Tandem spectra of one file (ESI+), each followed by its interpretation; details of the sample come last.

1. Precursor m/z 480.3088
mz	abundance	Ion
95.0856	263
98.9842	397
155.0109	836	C3H8O5P+
173.0208	375
216.0624	290
265.2528	341
308.2954	1566	C20H38NO+
309.2966	370
313.2737	3640	C19H37O3+
339.2899	10000	C21H39O3+
340.2940	2761
341.2933	295
Assignment: LPE 18:1, C23H46NO7P, [M+H]+; lysophosphatidylethanolamine by its class-specific fragments. Double-bond position and branching are not determined. Retention time: 7.1 min.

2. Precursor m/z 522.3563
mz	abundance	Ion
86.0968	579	C5H12N+
104.1078	1158	C5H14NO+
124.9978	250
184.0283	231
184.0730	10000	C5H15NO4P+
185.0774	573
186.0816	200
256.0966	255
258.1143	388
339.2890	211
520.3388	880
522.3566	1509	precursor
Assignment: Lipid: LPC 18:1 (C26H52NO7P, [M+H]+). Double-bond position and branching are not determined. Retention time: 7.5 min.

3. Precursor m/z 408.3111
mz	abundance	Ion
81.0700	373
82.0652	4341	C5H8N+
88.0390	797	C3H6NO2+
93.0693	322
95.0857	448	C7H11+
100.0762	2542	C5H10NO+
105.0725	397
109.1014	376
118.0846	328
119.0876	334
128.0706	10000	C6H10NO2+
129.0741	674
144.0658	293
146.0808	6348	C6H12NO3+
147.0871	349
147.1181	343
313.2744	481	C19H37O3+
317.1784	346
320.2894	322
322.3103	558	C21H40NO+
335.1950	340
408.3104	9155	precursor
Assignment: Likely formula C24H41NO4 ([M+H]+, ion C24H42NO4+). Class: Carboxylic acids and derivatives. Retention time: 7.3 min.
Chance of each structure for C24H41NO4 [M+H]+: CCCCCC=CCC=CCCCCCCCC(=O)OC1CC(C(=O)O)N(C)C1 (in silico) (12%); other (88%)

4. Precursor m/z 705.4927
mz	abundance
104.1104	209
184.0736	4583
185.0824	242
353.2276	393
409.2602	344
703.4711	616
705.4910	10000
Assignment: No annotation. Retention time: 7.9 min.

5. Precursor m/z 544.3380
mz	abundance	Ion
83.0843	225
86.0974	645
104.1068	344
109.0996	240
111.1163	237
135.1177	423	C10H15+
146.9815	10000	C2H5NaO4P+
149.1339	290
164.9923	597	C2H7NaO5P+
184.0712	435
212.0528	258
240.1011	898
247.2425	225
265.2537	370
339.2899	8667	C21H39O3+
340.2932	2327
341.2918	374
361.2717	443	C21H38NaO3+
485.2637	7637	C23H43NaO7P+
486.2672	2026
541.3295	366
544.3362	3062	precursor
Assignment: Likely formula C26H52NO7P ([M+Na]+, ion C26H52NNaO7P+). Class: Glycerophospholipids. Retention time: 7.1 min.

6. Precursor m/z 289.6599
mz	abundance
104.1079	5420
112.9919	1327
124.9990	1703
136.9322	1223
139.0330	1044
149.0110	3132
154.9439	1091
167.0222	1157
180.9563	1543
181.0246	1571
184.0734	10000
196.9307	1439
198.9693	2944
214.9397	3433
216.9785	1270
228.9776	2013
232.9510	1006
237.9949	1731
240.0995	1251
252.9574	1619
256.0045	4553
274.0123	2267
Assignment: No confident match or formula. Retention time: 7.2 min.

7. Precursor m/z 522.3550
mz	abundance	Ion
104.1058	1433
124.9961	719
184.0731	10000	C5H15NO4P+
185.0762	1003
258.1140	365
461.2014	292
520.3389	301
522.3568	1273	precursor
Assignment: Level 3: LPC 18:1 | C26H52NO7P | [M+H]+. Retention time: 7.5 min.

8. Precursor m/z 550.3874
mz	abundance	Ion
86.0965	231
104.1073	1974	C5H14NO+
124.9984	234
184.0733	10000	C5H15NO4P+
185.0751	669
258.1087	433	C8H21NO6P+
367.3226	447
532.3802	392
533.3788	242
550.3867	3149	precursor
Assignment: Lipid: LPC 20:1 (C28H56NO7P, [M+H]+). Retention time: 7.8 min.

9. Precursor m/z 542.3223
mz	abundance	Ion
86.0969	485	C5H12N+
104.1071	3801	C5H14NO+
105.1110	238
146.9815	1727	C2H5NaO4P+
184.0738	506
240.0999	234
337.2061	504
337.2736	1421	C21H37O3+
338.2765	392
473.1990	664
483.2487	10000	C23H41NaO7P+
484.2511	2642
485.2560	432
502.3301	854	C26H49NO6P+
503.3328	290
509.7752	250
510.2767	206
539.3139	493
539.8148	318
542.3228	1841
Assignment: Likely formula C26H50NO7P ([M+Na]+, ion C26H50NNaO7P+). Class: Glycerophospholipids. Retention time: 6.8 min.

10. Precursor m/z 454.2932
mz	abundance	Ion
109.1010	221
155.0116	355
173.0200	243
239.2384	307
282.2802	1564
283.2851	213
313.2737	10000	C19H37O3+
314.2785	2130
315.2832	228
Assignment: lysophosphatidylethanolamine; LPE 16:0; C21H44NO7P; [M+H]+. The spectrum gives chain length, not branching or attachment site. Retention time: 7.0 min.

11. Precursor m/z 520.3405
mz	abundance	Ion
86.0970	363
104.1071	2206	C5H14NO+
124.9996	665	C2H6O4P+
184.0733	10000	C5H15NO4P+
185.0763	673
258.1100	320
337.2739	372
502.3295	508	C26H49NO6P+
520.3404	2355	precursor
Assignment: Lipid: LPC 18:2 (C26H50NO7P, [M+H]+). Retention time: 6.8 min.

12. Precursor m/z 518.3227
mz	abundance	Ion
86.0973	586	C5H12N+
104.1070	4060	C5H14NO+
146.9811	1605	C2H5NaO4P+
184.0730	2141
240.0992	221
313.2733	2231	C19H37O3+
314.2775	506
415.2205	261	C19H37NaO6P+
459.2478	10000	C21H41NaO7P+
460.2531	2634
461.2558	411
478.3305	894
479.3329	324
485.7767	299
486.2766	216
515.3126	356
515.8176	293
518.3217	1771
Assignment: C24H50NO7P, [M+Na]+: LPC 16:0 or an isomer (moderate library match). The spectrum gives chain length, not branching or attachment site. Class: lysophosphatidylcholine. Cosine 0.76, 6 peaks. Retention time: 7.0 min.

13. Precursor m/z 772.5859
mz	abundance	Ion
184.0729	10000	C5H15NO4P+
185.0748	489
195.0033	385
337.2693	231
601.5264	402
629.5435	326
630.5565	270
631.5720	2159
632.5703	1171	C41H76O4+•
633.5709	270
772.5828	892	precursor
Assignment: The ion is C43H83NO8P+. Class: Glycerophospholipids. Retention time: 7.9 min.

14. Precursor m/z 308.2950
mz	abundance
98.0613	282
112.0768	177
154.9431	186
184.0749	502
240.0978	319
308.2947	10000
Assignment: Not annotated. Retention time: 6.9 min.

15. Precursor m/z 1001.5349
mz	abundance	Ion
129.0549	2153	C6H9O3+
141.0163	1180
159.0278	777	C6H7O5+
189.0751	5479	C8H13O5+
201.1626	545	C15H21+
203.1812	661
215.1810	828
217.1982	513
219.1730	903
363.3108	522	C20H43O5+
403.3393	1132
404.3393	490
409.3449	838	C29H45O+
421.3459	10000	C30H45O+
422.3490	3711
423.3510	774
439.3573	4922	C30H47O2+
440.3605	1470
597.3803	1115	C36H53O7+
627.4288	1119	C31H63O12+
628.4247	739
645.4395	696	C31H65O13+
Assignment: Likely formula C50H80O20 ([M+H]+, ion C50H81O20+). Retention time: 5.5 min.

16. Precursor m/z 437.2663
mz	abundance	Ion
81.0680	437
95.0857	491	C7H11+
98.9848	3184	H4O4P+
107.0844	349
109.1003	589	C8H13+
111.1154	303
121.1006	1315	C9H13+
135.1161	799	C10H15+
149.1326	684	C11H17+
151.1474	406	C11H19+
153.1278	276
155.0105	4922	C3H8O5P+
163.1473	261	C12H19+
173.0201	999	C3H10O6P+
184.0728	367
247.2395	738
265.2520	716	C18H33O+
266.2549	393
337.2756	508
339.2900	10000	C21H39O3+
340.2935	2443
341.2943	261
Assignment: [M+H]+ of C21H41O7P. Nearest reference: LPA 18:1; the fit is partial. Double-bond position and branching are not determined. Belongs to lysophosphatidic acid. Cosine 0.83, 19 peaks. Retention time: 7.6 min.

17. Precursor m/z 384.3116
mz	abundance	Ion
82.0664	3384
83.0719	246
88.0394	900	C3H6NO2+
100.0758	1406	C5H10NO+
110.0586	283
111.1173	243
128.0705	10000	C6H10NO2+
129.0732	640
146.0490	286
146.0807	6895	C6H12NO3+
147.0856	677
270.2807	369
296.2948	969	C19H38NO+
356.3148	352
384.3100	7905	precursor
Assignment: The ion is C22H42NO4+. Class: Carboxylic acids and derivatives. Retention time: 7.5 min.

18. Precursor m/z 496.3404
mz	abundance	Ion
86.0969	342
104.1071	2024	C5H14NO+
124.9995	621	C2H6O4P+
184.0733	10000	C5H15NO4P+
185.0766	642
258.1100	307
313.2740	523	C19H37O3+
478.3303	461	C24H49NO6P+
496.3401	2197	precursor
Assignment: [M+H]+ of LPC 16:0, C24H50NO7P (rule-based lipid annotation). Retention time: 7.0 min.

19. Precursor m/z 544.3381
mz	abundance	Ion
86.0966	314	C5H12N+
104.1073	4399	C5H14NO+
146.9816	1583	C2H5NaO4P+
184.0731	612
339.2205	283
339.2886	1631	C21H39O3+
340.2914	432
342.6515	219
475.2143	495
485.2643	10000	C23H43NaO7P+
486.2669	2888
487.2689	396
504.2828	221
504.3464	700
505.3497	229
541.3287	769
541.8349	508
542.3333	370
544.3364	1903
Assignment: [M+Na]+ of C26H52NO7P. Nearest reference: LPC 18:1; the fit is partial. Class: lysophosphatidylcholine. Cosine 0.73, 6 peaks. Retention time: 7.2 min.

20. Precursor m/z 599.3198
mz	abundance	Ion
98.9848	383
135.1180	214
155.0105	1311	C3H8O5P+
173.0206	414	C3H10O6P+
261.0365	472	C6H14O9P+
265.2516	515	C18H33O+
335.0722	330
339.2897	10000	C21H39O3+
340.2935	2683
341.2952	288
Assignment: Likely formula C27H51O12P ([M+H]+, ion C27H52O12P+). Class: Glycerophospholipids. Retention time: 7.0 min.

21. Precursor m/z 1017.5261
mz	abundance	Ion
111.0432	1475	C6H7O2+
129.0545	3647	C6H9O3+
141.0194	1672
145.0509	873
163.0573	652
189.0749	10000	C8H13O5+
190.0770	1024
249.1865	747
361.0717	707	C21H13O6+
379.2984	696	C27H39O+
419.3301	3052	C30H43O+
420.3345	1115
421.3469	1028	C30H45O+
425.3412	996	C29H45O2+
437.3396	7363	C30H45O2+
438.3433	1980
439.3547	1004	C30H47O2+
455.3524	4517	C30H47O3+
456.3553	2067
473.3604	1031	C30H49O4+
625.4045	1087
643.4121	964
Assignment: Likely formula C50H80O21 ([M+H]+, ion C50H81O21+). Class: Prenol lipids. Retention time: 4.9 min.

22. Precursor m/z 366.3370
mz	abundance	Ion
81.0709	464
95.0862	618	C7H11+
109.1015	445	C8H13+
307.2046	238
307.2632	10000	C20H35O2+
308.2662	1772
309.2675	218
366.3366	2003	precursor
Assignment: Likely formula C23H44NO2 ([M]+, ion C23H44NO2+). Retention time: 7.4 min.

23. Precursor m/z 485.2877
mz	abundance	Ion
98.9837	469
155.0102	1064	C3H8O5P+
173.0207	535	C3H10O6P+
239.2362	380	C16H31O+
313.2740	10000	C19H37O3+
314.2768	2332
315.2793	316
Assignment: LPG 16:0, C22H45O9P, [M+H]+ (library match). Class: lysophosphatidylglycerol. Retention time: 7.1 min.

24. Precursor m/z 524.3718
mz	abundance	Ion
86.0967	314
104.1070	1956	C5H14NO+
124.9994	556	C2H6O4P+
184.0731	10000	C5H15NO4P+
185.0765	626
258.1105	305
341.3050	424	C21H41O3+
506.3601	483	C26H53NO6P+
524.3712	2671	precursor
Assignment: Fragments are those of a lysophosphatidylcholine. Mass fits LPC 18:0, C26H54NO7P, as [M+H]+. The spectrum gives chain length, not branching or attachment site. Retention time: 7.6 min.

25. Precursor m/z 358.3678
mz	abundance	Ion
106.0871	417	C4H12NO2+
228.9826	236
340.3563	1246	C22H46NO+
358.3684	10000	precursor
Assignment: The ion is C22H48NO2+. Retention time: 7.8 min.
Chance of each structure for C22H44O2 [M+NH4]+: behenic-acid, CCCCCCCCCCCCCCCCCCCCCC(=O)O (27%); other (73%)

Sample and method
Source given for the study: food metagenome
MS platform: maXis
Preparation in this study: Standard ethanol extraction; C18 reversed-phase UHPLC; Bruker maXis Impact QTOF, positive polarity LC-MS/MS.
Study design: Global FoodOmics survey of grain, nut, seed and legume foods, each extracted with ethanol and profiled by untargeted LC-MS/MS. The runs compare food types; no intervention is applied.
This injection: method: C18 RP-UHPLC, positive mode, maXis Impact; extract: ethanol
Dataset: GFOP - Food - Plate11 grain nut
Tags: Global FoodOmics, GFOP, food, grain, nut, metabolome
